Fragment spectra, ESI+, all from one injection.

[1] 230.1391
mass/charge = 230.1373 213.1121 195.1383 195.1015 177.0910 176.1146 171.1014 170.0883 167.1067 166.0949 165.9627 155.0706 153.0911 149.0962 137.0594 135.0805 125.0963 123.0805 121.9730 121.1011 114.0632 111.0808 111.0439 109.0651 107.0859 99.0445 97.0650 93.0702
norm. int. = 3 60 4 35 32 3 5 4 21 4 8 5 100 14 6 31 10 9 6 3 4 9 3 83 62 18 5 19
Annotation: Ion formula C11H20NO4+; adduct and structure open. Eluted at 219 s.
Assigned peaks: 230.1373: precursor; 213.1121: C11H17O4+ (NH3 lost); 195.1015: C11H15O3+ (H2O + NH3 lost); 177.0910: C11H13O2+ (2 H2O + NH3 lost); 171.1014: C9H15O3+ (C2H5NO lost); 167.1067: C10H15O2+ (CH5NO2 lost); 155.0706: C8H11O3+ (C3H9NO lost); 153.0911: C9H13O2+ (C2H7NO2 lost); 149.0962: C10H13O+ (CH7NO3 lost); 137.0594: C8H9O2+ (C3H11NO2 lost); 135.0805: C9H11O+ (C2H9NO3 lost); 125.0963: C8H13O+; 123.0805: C8H11O+; 111.0808: C7H11O+; 109.0651: C7H9O+; 107.0859: C8H11+; 99.0445: C5H7O2+; 97.0650: C6H9O+; 93.0702: C7H9+

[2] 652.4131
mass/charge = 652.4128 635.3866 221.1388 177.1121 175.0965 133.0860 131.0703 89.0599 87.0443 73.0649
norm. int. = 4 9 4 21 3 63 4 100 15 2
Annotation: Tentative: HO-PEG14-OH (C28H58O15, [M+NH4]+), OCCOCCOCCOCCOCCOCCOCCOCCOCCOCCOCCOCCOCCOCCO, or a close isomer. Eluted at 221 s.
Assigned peaks: 652.4128: precursor; 635.3866: C28H59O15+ (NH3 lost); 221.1388: C10H21O5+; 177.1121: C8H17O4+; 175.0965: C8H15O4+; 131.0703: C6H11O3+; 89.0599: C4H9O2+; 87.0443: C4H7O2+; 73.0649: C4H9O+

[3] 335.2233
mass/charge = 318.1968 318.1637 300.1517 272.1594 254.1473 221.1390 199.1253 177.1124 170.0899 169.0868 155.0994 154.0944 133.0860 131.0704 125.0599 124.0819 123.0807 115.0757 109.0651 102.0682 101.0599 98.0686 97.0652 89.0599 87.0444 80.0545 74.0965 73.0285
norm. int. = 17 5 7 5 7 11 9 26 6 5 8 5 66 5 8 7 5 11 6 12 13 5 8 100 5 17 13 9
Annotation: C20H31O4+; most likely C20H30O4 as [M+H]+. No structure assigned. Eluted at 222 s.
Assigned peaks: 169.0868: C9H13O3+; 131.0704: C6H11O3+; 125.0599: C7H9O2+; 123.0807: C8H11O+; 115.0757: C6H11O2+; 109.0651: C7H9O+; 101.0599: C5H9O2+; 97.0652: C6H9O+; 87.0444: C4H7O2+; 73.0285: C3H5O2+

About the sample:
Source given for the study: Cyanobacteria
Instrument: Q Exactive
Study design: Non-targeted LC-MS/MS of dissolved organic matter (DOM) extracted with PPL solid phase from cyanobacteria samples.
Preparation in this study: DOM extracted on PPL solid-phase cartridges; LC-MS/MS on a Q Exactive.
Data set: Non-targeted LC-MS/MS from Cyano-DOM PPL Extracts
